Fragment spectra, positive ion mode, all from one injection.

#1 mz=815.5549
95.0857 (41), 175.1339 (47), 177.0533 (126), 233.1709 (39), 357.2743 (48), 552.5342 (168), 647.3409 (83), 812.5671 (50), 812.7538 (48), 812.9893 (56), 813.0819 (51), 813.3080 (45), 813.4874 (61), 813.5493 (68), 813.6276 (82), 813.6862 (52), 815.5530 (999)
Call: Unknown. Elutes at 8.4 min.

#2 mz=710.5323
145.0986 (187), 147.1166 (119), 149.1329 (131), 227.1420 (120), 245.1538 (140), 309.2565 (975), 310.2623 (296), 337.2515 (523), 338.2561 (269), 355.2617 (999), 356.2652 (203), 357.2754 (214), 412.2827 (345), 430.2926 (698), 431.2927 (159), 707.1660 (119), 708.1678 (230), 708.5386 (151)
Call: Ion C44H72NO6+, likely [M+H]+ of C44H71NO6; structure open. Likely class: Steroids and steroid derivatives. Elutes at 8.6 min.
Peaks:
- 430.2926 = C26H40NO4+
- 412.2827 = C26H38NO3+
- 355.2617 = C24H35O2+
- 338.2561 = C16H36NO6+
- 337.2515 = C24H33O+
- 309.2565 = C23H33+
- 245.1538 = C16H21O2+
- 227.1420 = C16H19O+
- 149.1329 = C11H17+
- 147.1166 = C11H15+
Possible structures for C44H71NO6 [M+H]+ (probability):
- CCCCCC=CCC=CCCCCCCCC(=O)OC1CCC2(C)C(CCC3C2CC(=O)C2(C)C(C(C)CCC(=O)NCC(=O)O)CCC32)C1 (in silico): 0.21
- something else: 0.79

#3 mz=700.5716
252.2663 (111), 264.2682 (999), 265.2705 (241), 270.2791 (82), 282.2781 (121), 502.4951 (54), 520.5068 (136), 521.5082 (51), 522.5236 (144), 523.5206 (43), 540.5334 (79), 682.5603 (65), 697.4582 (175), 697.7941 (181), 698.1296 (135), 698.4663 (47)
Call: Lipid: HexCer 18:1;O2/16:0 (C40H77NO8, [M+H]+). Elutes at 8.7 min.
Peaks:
- 682.5603 = C40H76NO7+
- 540.5334 = C34H70NO3+
- 523.5206 = C38H67+
- 522.5236 = C34H68NO2+
- 520.5068 = C34H66NO2+
- 502.4951 = C34H64NO+
- 282.2781 = C18H36NO+
- 270.2791 = C17H36NO+
- 264.2682 = C18H34N+

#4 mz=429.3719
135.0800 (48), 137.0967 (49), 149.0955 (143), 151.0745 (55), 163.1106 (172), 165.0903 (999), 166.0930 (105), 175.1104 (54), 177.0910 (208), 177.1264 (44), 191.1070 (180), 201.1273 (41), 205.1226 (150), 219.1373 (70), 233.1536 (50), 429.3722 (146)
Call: Ion C29H49O2+, likely [M+H]+ of C29H48O2; structure open. Elutes at 8.8 min.
Peaks:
- 429.3722 = C29H49O2+ (precursor)
- 233.1536 = C15H21O2+
- 219.1373 = C14H19O2+
- 205.1226 = C13H17O2+
- 201.1273 = C14H17O+
- 191.1070 = C12H15O2+
- 177.1264 = C12H17O+
- 177.0910 = C11H13O2+
- 175.1104 = C12H15O+
- 165.0903 = C10H13O2+
- 163.1106 = C11H15O+
- 151.0745 = C9H11O2+
- 149.0955 = C10H13O+
- 137.0967 = C9H13O+
- 135.0800 = C9H11O+
Possible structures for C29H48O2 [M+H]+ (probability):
- C=C(C)CCCC(C)CCCC(C)CCCC1(C)CCc2c(C)c(O)c(C)c(C)c2O1: 0.30
- C=C(C)C(CCC(C)CCCC(C)C)CCC1(C)CCc2c(C)c(O)c(C)c(C)c2O1: 0.03
- something else: 0.67

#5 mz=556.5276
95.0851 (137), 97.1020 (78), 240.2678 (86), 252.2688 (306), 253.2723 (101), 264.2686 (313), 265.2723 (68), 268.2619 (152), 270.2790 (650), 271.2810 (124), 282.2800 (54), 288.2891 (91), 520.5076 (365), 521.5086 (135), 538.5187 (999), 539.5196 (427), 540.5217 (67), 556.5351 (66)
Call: Ion C34H70NO4+, likely [M+H]+ of C34H69NO4; structure open. Likely class: Sphingolipids. Elutes at 9.0 min.
Peaks:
- 556.5351 = C34H70NO4+ (precursor)
- 538.5187 = C34H68NO3+
- 520.5076 = C34H66NO2+
- 288.2891 = C17H38NO2+
- 282.2800 = C18H36NO+
- 270.2790 = C17H36NO+
- 268.2619 = C17H34NO+
- 264.2686 = C18H34N+
- 252.2688 = C17H34N+
- 240.2678 = C16H34N+
- 97.1020 = C7H13+
- 95.0851 = C7H11+
